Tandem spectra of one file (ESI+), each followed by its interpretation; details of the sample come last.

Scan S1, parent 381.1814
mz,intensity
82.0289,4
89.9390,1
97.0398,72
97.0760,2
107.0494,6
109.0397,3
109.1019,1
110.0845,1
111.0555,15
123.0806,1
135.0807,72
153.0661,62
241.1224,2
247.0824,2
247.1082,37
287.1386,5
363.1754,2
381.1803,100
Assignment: C22H25N2O4+; most likely C22H24N2O4 as [M+H]+. No structure assigned. (p = 0.99). RT = 7.2 min.
Peak assignments: 381.1803 precursor; 287.1386 C16H19N2O3+ (loss of C6H6O); 247.1082 C13H15N2O3+ (loss of C9H10O); 153.0661 C7H9N2O2+; 135.0807 C9H11O+; 111.0555 C5H7N2O+; 107.0494 C7H7O+; 97.0398 C4H5N2O+; 82.0289 C4H4NO+

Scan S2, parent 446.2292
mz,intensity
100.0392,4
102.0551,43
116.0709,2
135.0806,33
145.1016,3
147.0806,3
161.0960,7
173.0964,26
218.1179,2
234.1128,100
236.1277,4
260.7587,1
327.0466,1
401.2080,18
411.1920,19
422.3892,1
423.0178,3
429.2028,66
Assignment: Ion formula C23H32N3O6+; adduct and structure open. (p = 0.99). RT = 7.3 min.
Peak assignments: 429.2028 C23H29N2O6+ (loss of NH3); 411.1920 C23H27N2O5+ (loss of H2O + NH3); 401.2080 C22H29N2O5+ (loss of CH3NO); 234.1128 C13H16NO3+; 173.0964 C12H13O+; 161.0960 C11H13O+; 135.0806 C9H11O+; 102.0551 C4H8NO2+

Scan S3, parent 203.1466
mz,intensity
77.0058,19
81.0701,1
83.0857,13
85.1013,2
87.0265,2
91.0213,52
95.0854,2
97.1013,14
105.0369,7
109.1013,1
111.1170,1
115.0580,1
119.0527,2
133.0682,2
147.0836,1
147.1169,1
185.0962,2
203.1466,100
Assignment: Ion formula C11H23OS+; adduct and structure open. (p = 0.99). RT = 7.5 min.
Peak assignments: 203.1466 precursor; 105.0369 C4H9OS+ (loss of C7H14); 97.1013 C7H13+ (loss of C4H10OS); 95.0854 C7H11+ (loss of C4H12OS); 91.0213 C3H7OS+ (loss of C8H16); 85.1013 C6H13+ (loss of C5H10OS); 83.0857 C6H11+ (loss of C5H12OS); 77.0058 C2H5OS+ (loss of C9H18)

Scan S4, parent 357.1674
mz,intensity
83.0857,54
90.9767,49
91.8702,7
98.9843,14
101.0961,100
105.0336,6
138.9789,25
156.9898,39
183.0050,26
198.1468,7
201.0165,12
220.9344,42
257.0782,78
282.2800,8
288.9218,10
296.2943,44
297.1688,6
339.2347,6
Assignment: Ion formula C19H26NaO5+; adduct and structure open. This ion alone may not settle the call. (p = 0.98). RT = 8.3 min.
Peak assignments: 257.0782 C13H14NaO4+ (loss of C6H12O); 201.0165 C9H6NaO4+ (loss of C10H20O); 105.0336 C7H5O+; 101.0961 C6H13O+; 83.0857 C6H11+

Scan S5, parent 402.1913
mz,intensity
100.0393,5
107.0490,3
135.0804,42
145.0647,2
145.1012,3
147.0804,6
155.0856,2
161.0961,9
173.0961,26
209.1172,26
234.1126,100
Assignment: Ion formula C22H28NO6+; adduct and structure open. (p = 0.98). RT = 7.4 min.
Peak assignments: 234.1126 C13H16NO3+ (loss of C9H12O3); 209.1172 C12H17O3+ (loss of C10H11NO3); 173.0961 C12H13O+; 161.0961 C11H13O+; 147.0804 C10H11O+; 135.0804 C9H11O+; 100.0393 C4H6NO2+

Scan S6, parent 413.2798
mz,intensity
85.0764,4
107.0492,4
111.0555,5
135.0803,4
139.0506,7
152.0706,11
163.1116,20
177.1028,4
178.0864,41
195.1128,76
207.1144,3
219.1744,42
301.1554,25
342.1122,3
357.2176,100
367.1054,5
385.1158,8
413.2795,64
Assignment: C25H37N2O3+; most likely C25H36N2O3 as [M+H]+. No structure assigned. (p = 0.96). RT = 8.2 min.
Peak assignments: 413.2795 precursor; 357.2176 C21H29N2O3+ (loss of C4H8); 301.1554 C17H21N2O3+ (loss of C8H16); 219.1744 C15H23O+ (loss of C10H14N2O2); 195.1128 C10H15N2O2+; 178.0864 C10H12NO2+; 177.1028 C10H13N2O+; 163.1116 C11H15O+; 152.0706 C8H10NO2+; 139.0506 C6H7N2O2+; 111.0555 C5H7N2O+; 107.0492 C7H7O+

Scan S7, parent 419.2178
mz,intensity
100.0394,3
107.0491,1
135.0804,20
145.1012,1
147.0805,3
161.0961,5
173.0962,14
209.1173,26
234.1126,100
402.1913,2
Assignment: C22H31N2O6+; most likely C22H27NO6 as [M+NH4]+. No structure assigned. Class: Benzene and substituted derivatives. (p = 0.99). RT = 7.4 min.
Candidates for C22H27NO6 [M+NH4]+, with the chance of each: CC(C)(c1ccc(OCC(O)CO)cc1)c1ccc(OCC2CNC(=O)O2)cc1 (in silico): 19%; not listed: 81%
Peak assignments: 234.1126 C13H16NO3+ (loss of C9H15NO3); 209.1173 C12H17O3+; 173.0962 C12H13O+; 161.0961 C11H13O+; 135.0804 C9H11O+

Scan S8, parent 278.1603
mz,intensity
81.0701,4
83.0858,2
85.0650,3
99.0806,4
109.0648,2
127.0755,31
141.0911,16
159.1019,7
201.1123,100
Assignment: C12H24NO6+; most likely C12H20O6 as [M+NH4]+. No structure assigned. (p = 0.99). RT = 7.0 min.
Peak assignments: 201.1123 C10H17O4+ (loss of C2H7NO2); 159.1019 C8H15O3+ (loss of C4H9NO3); 141.0911 C8H13O2+ (loss of C4H11NO4); 127.0755 C7H11O2+ (loss of C5H13NO4); 99.0806 C6H11O+ (loss of C6H13NO5)

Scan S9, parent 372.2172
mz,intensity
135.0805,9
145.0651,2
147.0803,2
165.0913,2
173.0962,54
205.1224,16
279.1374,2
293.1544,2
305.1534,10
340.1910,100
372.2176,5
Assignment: Ion formula C22H30NO4+; adduct and structure open. Class: Benzene and substituted derivatives. (p = 0.99). RT = 8.0 min.
Peak assignments: 372.2176 precursor; 340.1910 C21H26NO3+ (loss of CH4O); 305.1534 C21H21O2+ (loss of CH9NO2); 205.1224 C13H17O2+ (loss of C9H13NO2); 173.0962 C12H13O+ (loss of C10H17NO3); 135.0805 C9H11O+

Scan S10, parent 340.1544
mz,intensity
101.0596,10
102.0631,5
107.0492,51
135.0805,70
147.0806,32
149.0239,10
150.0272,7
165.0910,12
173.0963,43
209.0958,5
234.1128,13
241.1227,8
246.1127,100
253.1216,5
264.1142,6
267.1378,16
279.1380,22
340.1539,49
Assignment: Ion formula C20H22NO4+; adduct and structure open. (p = 0.99). RT = 8.0 min.
Peak assignments: 340.1539 precursor; 279.1380 C19H19O2+ (loss of CH3NO2); 267.1378 C18H19O2+ (loss of C2H3NO2); 253.1216 C17H17O2+ (loss of C3H5NO2); 246.1127 C14H16NO3+ (loss of C6H6O); 241.1227 C16H17O2+ (loss of C4H5NO2); 234.1128 C13H16NO3+ (loss of C7H6O); 209.0958 C15H13O+ (loss of C5H9NO3); 173.0963 C12H13O+ (loss of C8H9NO3); 165.0910 C10H13O2+ (loss of C10H9NO2); 149.0239 C8H5O3+ (loss of C12H17NO); 147.0806 C10H11O+ (loss of C10H11NO3); 135.0805 C9H11O+; 107.0492 C7H7O+; 101.0596 C5H9O2+

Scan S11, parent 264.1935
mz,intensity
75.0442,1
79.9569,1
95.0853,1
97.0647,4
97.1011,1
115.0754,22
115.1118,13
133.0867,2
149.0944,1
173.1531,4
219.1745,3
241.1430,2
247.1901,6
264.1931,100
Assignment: Ion formula C14H27NNaO2+; adduct and structure open. This ion alone may not settle the call. (p = 0.95). RT = 8.5 min.
Peak assignments: 264.1931 precursor; 173.1531 C10H21O2+ (loss of C4H6NNa); 149.0944 C8H14NaO+ (loss of C6H13NO); 115.1118 C7H15O+ (loss of C7H12NNaO); 115.0754 C6H11O2+ (loss of C8H16NNa); 97.1011 C7H13+ (loss of C7H14NNaO2); 97.0647 C6H9O+ (loss of C8H18NNaO); 95.0853 C7H11+ (loss of C7H16NNaO2); 75.0442 C3H7O2+ (loss of C11H20NNa)

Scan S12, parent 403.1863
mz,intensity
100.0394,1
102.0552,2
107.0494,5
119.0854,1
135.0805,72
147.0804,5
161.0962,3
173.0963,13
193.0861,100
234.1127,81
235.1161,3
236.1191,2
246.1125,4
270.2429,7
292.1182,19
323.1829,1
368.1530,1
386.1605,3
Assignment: C21H27N2O6+; most likely C21H23NO6 as [M+NH4]+. No structure assigned. (p = 0.95). RT = 8.2 min.
Peak assignments: 292.1182 C15H18NO5+ (loss of C6H9NO); 234.1127 C13H16NO3+ (loss of C8H11NO3); 193.0861 C11H13O3+; 173.0963 C12H13O+; 147.0804 C10H11O+; 135.0805 C9H11O+; 107.0494 C7H7O+

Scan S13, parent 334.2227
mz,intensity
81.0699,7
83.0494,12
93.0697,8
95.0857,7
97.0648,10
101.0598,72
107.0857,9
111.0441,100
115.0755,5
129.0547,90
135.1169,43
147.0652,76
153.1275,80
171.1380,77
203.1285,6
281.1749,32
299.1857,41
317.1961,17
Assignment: C16H32NO6+; most likely C16H28O6 as [M+NH4]+. No structure assigned. (p = 0.99). RT = 8.5 min.
Candidates for C16H28O6 [M+NH4]+, with the chance of each: O=C(O)CCCCCCCCCOC(=O)CCCCC(=O)O (in silico): 17%; not listed: 83%
Peak assignments: 317.1961 C16H29O6+ (loss of NH3); 299.1857 C16H27O5+ (loss of H2O + NH3); 281.1749 C16H25O4+ (loss of 2 H2O + NH3); 203.1285 C10H19O4+ (loss of C6H13NO2); 171.1380 C10H19O2+ (loss of C6H13NO4); 153.1275 C10H17O+ (loss of C6H15NO5); 147.0652 C6H11O4+ (loss of C10H21NO2); 135.1169 C10H15+ (loss of C6H17NO6); 129.0547 C6H9O3+; 115.0755 C6H11O2+; 111.0441 C6H7O2+; 107.0857 C8H11+; 101.0598 C5H9O2+; 97.0648 C6H9O+; 95.0857 C7H11+; 93.0697 C7H9+; 83.0494 C5H7O+; 81.0699 C6H9+

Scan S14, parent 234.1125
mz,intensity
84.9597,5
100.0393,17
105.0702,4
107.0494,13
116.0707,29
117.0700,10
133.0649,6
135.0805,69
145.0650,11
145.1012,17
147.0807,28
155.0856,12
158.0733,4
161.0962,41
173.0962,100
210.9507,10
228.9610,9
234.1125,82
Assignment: Ion formula C13H16NO3+; adduct and structure open. (p = 1.00). RT = 7.4 min.
Peak assignments: 234.1125 precursor; 173.0962 C12H13O+ (loss of CH3NO2); 161.0962 C11H13O+ (loss of C2H3NO2); 155.0856 C12H11+ (loss of CH5NO3); 147.0807 C10H11O+ (loss of C3H5NO2); 145.1012 C11H13+ (loss of C2H3NO3); 145.0650 C10H9O+ (loss of C3H7NO2); 135.0805 C9H11O+ (loss of C4H5NO2); 133.0649 C9H9O+ (loss of C4H7NO2); 117.0700 C9H9+ (loss of C4H7NO3); 116.0707 C5H10NO2+ (loss of C8H6O); 107.0494 C7H7O+ (loss of C6H9NO2); 105.0702 C8H9+ (loss of C5H7NO3); 100.0393 C4H6NO2+ (loss of C9H10O)

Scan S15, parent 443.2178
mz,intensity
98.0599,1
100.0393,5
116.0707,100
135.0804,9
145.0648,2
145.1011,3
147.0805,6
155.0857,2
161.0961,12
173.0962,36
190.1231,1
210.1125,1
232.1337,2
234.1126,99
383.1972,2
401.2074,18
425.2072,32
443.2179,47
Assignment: Ion formula C24H31N2O6+; adduct and structure open. Class: Benzene and substituted derivatives. (p = 0.99). RT = 7.4 min.
Peak assignments: 443.2179 precursor; 425.2072 C24H29N2O5+ (loss of H2O); 401.2074 C22H29N2O5+ (loss of C2H2O); 234.1126 C13H16NO3+; 173.0962 C12H13O+; 161.0961 C11H13O+; 147.0805 C10H11O+; 135.0804 C9H11O+; 116.0707 C5H10NO2+; 100.0393 C4H6NO2+

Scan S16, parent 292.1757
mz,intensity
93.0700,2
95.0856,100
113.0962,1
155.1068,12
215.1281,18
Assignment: Ion formula C13H26NO6+; adduct and structure open. Class: Carboxylic acids and derivatives. (p = 1.00). RT = 7.9 min.
Peak assignments: 215.1281 C11H19O4+ (loss of C2H7NO2); 155.1068 C9H15O2+ (loss of C4H11NO4); 95.0856 C7H11+ (loss of C6H15NO6)

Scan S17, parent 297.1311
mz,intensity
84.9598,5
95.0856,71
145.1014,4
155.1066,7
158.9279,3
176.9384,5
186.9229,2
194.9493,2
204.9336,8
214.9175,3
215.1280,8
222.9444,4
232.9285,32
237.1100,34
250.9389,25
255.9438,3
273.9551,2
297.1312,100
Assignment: C13H22NaO6+; most likely C13H22O6 as [M+Na]+. No structure assigned. (p = 0.99). RT = 7.9 min.
Candidates for C13H22O6 [M+Na]+, with the chance of each: 2,2-bis(acetyloxymethyl)pentyl acetate, CCCC(COC(C)=O)(COC(C)=O)COC(C)=O: 14%; 4,7-diacetyloxyheptyl acetate, CC(=O)OCCCC(CCCOC(C)=O)OC(C)=O: 6%; (3,5-diacetyloxy-2,4-dimethylpentyl) acetate, CC(=O)OCC(C)C(OC(C)=O)C(C)COC(C)=O: 6%; CCCCC(OC(C)=O)C(COC(C)=O)OC(C)=O (in silico): 6%; not listed: 68%
Peak assignments: 297.1312 precursor; 237.1100 C11H18NaO4+ (loss of C2H4O2); 215.1280 C11H19O4+ (loss of C2H3NaO2); 155.1066 C9H15O2+ (loss of C4H7NaO4); 145.1014 C11H13+ (loss of C2H9NaO6); 95.0856 C7H11+

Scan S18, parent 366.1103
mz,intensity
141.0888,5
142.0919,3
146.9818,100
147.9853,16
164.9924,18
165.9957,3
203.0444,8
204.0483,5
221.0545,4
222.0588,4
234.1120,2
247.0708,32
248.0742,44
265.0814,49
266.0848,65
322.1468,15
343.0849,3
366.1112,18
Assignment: Unassigned. RT = 8.2 min

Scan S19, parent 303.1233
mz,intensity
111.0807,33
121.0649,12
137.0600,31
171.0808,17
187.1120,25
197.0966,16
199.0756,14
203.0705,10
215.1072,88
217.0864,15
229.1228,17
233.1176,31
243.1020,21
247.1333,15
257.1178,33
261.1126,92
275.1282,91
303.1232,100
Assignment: Ion formula C17H19O5+; adduct and structure open. (p = 1.00). RT = 7.2 min.
Peak assignments: 303.1232 precursor; 275.1282 C16H19O4+ (loss of CO); 261.1126 C15H17O4+ (loss of C2H2O); 257.1178 C16H17O3+ (loss of CH2O2); 247.1333 C15H19O3+ (loss of C2O2); 243.1020 C15H15O3+ (loss of C2H4O2); 233.1176 C14H17O3+ (loss of C3H2O2); 229.1228 C15H17O2+ (loss of C2H2O3); 217.0864 C13H13O3+ (loss of C4H6O2); 215.1072 C14H15O2+ (loss of C3H4O3); 203.0705 C12H11O3+ (loss of C5H8O2); 199.0756 C13H11O2+ (loss of C4H8O3); 197.0966 C14H13O+ (loss of C3H6O4); 187.1120 C13H15O+ (loss of C4H4O4); 171.0808 C12H11O+ (loss of C5H8O4); 137.0600 C8H9O2+ (loss of C9H10O3); 121.0649 C8H9O+ (loss of C9H10O4); 111.0807 C7H11O+ (loss of C10H8O4)

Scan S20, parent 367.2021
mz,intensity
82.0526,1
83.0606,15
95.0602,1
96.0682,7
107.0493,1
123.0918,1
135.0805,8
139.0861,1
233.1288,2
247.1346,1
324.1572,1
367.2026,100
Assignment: C22H27N2O3+; most likely C22H26N2O3 as [M+H]+. No structure assigned. Class: Benzene and substituted derivatives. (p = 0.95). RT = 6.9 min.
Candidates for C22H26N2O3 [M+H]+, with the chance of each: Cc1nccn1CC(O)COc1ccc(C(C)(C)c2ccc(O)cc2)cc1 (in silico): 25%; not listed: 75%
Peak assignments: 367.2026 precursor; 233.1288 C13H17N2O2+ (loss of C9H10O); 139.0861 C7H11N2O+; 135.0805 C9H11O+; 123.0918 C7H11N2+; 107.0493 C7H7O+; 83.0606 C4H7N2+

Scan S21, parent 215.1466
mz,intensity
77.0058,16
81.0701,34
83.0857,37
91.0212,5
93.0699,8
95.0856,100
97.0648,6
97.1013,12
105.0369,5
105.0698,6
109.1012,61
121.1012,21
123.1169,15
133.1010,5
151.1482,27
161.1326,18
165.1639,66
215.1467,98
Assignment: C12H23OS+; most likely C12H22OS as [M+H]+. No structure assigned. (p = 0.89). RT = 8.2 min.
Peak assignments: 215.1467 precursor; 165.1639 C12H21+ (loss of H2OS); 161.1326 C12H17+ (loss of H6OS); 151.1482 C11H19+ (loss of CH4OS); 133.1010 C10H13+ (loss of C2H10OS); 123.1169 C9H15+ (loss of C3H8OS); 121.1012 C9H13+ (loss of C3H10OS); 109.1012 C8H13+ (loss of C4H10OS); 105.0698 C8H9+ (loss of C4H14OS); 105.0369 C4H9OS+ (loss of C8H14); 97.1013 C7H13+ (loss of C5H10OS); 97.0648 C6H9O+ (loss of C6H14S); 95.0856 C7H11+ (loss of C5H12OS); 93.0699 C7H9+ (loss of C5H14OS); 91.0212 C3H7OS+ (loss of C9H16); 83.0857 C6H11+ (loss of C6H12OS); 81.0701 C6H9+ (loss of C6H14OS); 77.0058 C2H5OS+ (loss of C10H18)

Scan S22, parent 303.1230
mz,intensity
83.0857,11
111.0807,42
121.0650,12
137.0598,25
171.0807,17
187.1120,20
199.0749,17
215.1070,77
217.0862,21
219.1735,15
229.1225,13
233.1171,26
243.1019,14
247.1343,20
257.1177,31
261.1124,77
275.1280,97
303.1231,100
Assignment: Ion formula C17H19O5+; adduct and structure open. (p = 1.00). RT = 7.6 min.
Peak assignments: 303.1231 precursor; 275.1280 C16H19O4+ (loss of CO); 261.1124 C15H17O4+ (loss of C2H2O); 257.1177 C16H17O3+ (loss of CH2O2); 243.1019 C15H15O3+ (loss of C2H4O2); 233.1171 C14H17O3+ (loss of C3H2O2); 229.1225 C15H17O2+ (loss of C2H2O3); 217.0862 C13H13O3+ (loss of C4H6O2); 215.1070 C14H15O2+ (loss of C3H4O3); 199.0749 C13H11O2+ (loss of C4H8O3); 187.1120 C13H15O+ (loss of C4H4O4); 171.0807 C12H11O+ (loss of C5H8O4); 137.0598 C8H9O2+ (loss of C9H10O3); 121.0650 C8H9O+ (loss of C9H10O4); 111.0807 C7H11O+ (loss of C10H8O4); 83.0857 C6H11+

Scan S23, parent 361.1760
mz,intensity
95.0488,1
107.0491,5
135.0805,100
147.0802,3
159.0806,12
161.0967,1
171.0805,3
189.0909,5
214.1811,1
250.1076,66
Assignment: Ion formula C19H25N2O5+; adduct and structure open. (p = 0.90). RT = 7.7 min.
Peak assignments: 250.1076 C13H16NO4+ (loss of C6H9NO); 189.0909 C12H13O2+ (loss of C7H12N2O3); 159.0806 C11H11O+; 135.0805 C9H11O+; 107.0491 C7H7O+

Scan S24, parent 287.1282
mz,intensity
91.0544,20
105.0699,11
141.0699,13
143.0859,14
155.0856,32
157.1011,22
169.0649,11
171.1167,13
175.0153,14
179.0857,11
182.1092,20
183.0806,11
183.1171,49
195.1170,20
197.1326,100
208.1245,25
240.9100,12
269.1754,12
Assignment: Ion formula C17H19O4+; adduct and structure open. (p = 0.97). RT = 7.8 min.
Peak assignments: 208.1245 C16H16+•; 197.1326 C15H17+ (loss of C2H2O4); 195.1170 C15H15+ (loss of C2H4O4); 183.1171 C14H15+ (loss of C3H4O4); 183.0806 C13H11O+ (loss of C4H8O3); 182.1092 C14H14+•; 179.0857 C14H11+ (loss of C3H8O4); 171.1167 C13H15+ (loss of C4H4O4); 169.0649 C12H9O+ (loss of C5H10O3); 157.1011 C12H13+ (loss of C5H6O4); 155.0856 C12H11+ (loss of C5H8O4); 143.0859 C11H11+ (loss of C6H8O4); 141.0699 C11H9+ (loss of C6H10O4); 105.0699 C8H9+ (loss of C9H10O4); 91.0544 C7H7+ (loss of C10H12O4)

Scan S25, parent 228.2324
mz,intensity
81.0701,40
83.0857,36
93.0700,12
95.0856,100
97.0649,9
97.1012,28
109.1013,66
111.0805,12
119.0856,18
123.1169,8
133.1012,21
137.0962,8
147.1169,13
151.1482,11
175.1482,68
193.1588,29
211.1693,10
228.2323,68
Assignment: Ion formula C14H30NO+; adduct and structure open. (p = 0.97). RT = 8.1 min.
Peak assignments: 228.2323 precursor; 151.1482 C11H19+ (loss of C3H11NO); 123.1169 C9H15+ (loss of C5H15NO); 111.0805 C7H11O+ (loss of C7H19N); 109.1013 C8H13+ (loss of C6H17NO); 97.1012 C7H13+ (loss of C7H17NO); 97.0649 C6H9O+ (loss of C8H21N); 95.0856 C7H11+ (loss of C7H19NO); 93.0700 C7H9+ (loss of C7H21NO); 83.0857 C6H11+ (loss of C8H19NO); 81.0701 C6H9+ (loss of C8H21NO)

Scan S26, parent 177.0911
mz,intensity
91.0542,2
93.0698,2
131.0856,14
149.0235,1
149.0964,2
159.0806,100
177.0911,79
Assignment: C11H13O2+; most likely C11H12O2 as [M+H]+. No structure assigned. (p = 0.77). RT = 7.9 min.
Peak assignments: 177.0911 precursor; 159.0806 C11H11O+ (loss of H2O); 131.0856 C10H11+ (loss of CH2O2)

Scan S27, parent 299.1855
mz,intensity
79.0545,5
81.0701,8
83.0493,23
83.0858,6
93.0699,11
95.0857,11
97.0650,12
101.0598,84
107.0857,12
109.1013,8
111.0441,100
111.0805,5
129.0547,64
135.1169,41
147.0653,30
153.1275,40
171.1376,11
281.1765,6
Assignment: Ion formula C16H27O5+; adduct and structure open. (p = 1.00). RT = 8.5 min.
Peak assignments: 171.1376 C10H19O2+ (loss of C6H8O3); 153.1275 C10H17O+ (loss of C6H10O4); 147.0653 C6H11O4+ (loss of C10H16O); 135.1169 C10H15+ (loss of C6H12O5); 129.0547 C6H9O3+ (loss of C10H18O2); 111.0805 C7H11O+ (loss of C9H16O4); 111.0441 C6H7O2+ (loss of C10H20O3); 109.1013 C8H13+ (loss of C8H14O5); 107.0857 C8H11+ (loss of C8H16O5); 101.0598 C5H9O2+ (loss of C11H18O3); 97.0650 C6H9O+; 95.0857 C7H11+; 93.0699 C7H9+; 83.0858 C6H11+; 83.0493 C5H7O+; 81.0701 C6H9+; 79.0545 C6H7+

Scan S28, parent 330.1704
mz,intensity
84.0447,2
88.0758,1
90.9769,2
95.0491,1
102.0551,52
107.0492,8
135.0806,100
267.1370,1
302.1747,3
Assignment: Ion formula C19H24NO4+; adduct and structure open. (p = 1.00). RT = 7.3 min.
Peak assignments: 135.0806 C9H11O+ (loss of C10H13NO3); 107.0492 C7H7O+; 102.0551 C4H8NO2+

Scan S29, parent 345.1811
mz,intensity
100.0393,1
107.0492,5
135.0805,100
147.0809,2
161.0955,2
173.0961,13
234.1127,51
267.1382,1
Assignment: Ion formula C19H25N2O4+; adduct and structure open. (p = 0.97). RT = 8.3 min.
Peak assignments: 234.1127 C13H16NO3+ (loss of C6H9NO); 173.0961 C12H13O+ (loss of C7H12N2O3); 135.0805 C9H11O+; 107.0492 C7H7O+

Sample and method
Mass spectrometer: Q Exactive
Run type: blank
Data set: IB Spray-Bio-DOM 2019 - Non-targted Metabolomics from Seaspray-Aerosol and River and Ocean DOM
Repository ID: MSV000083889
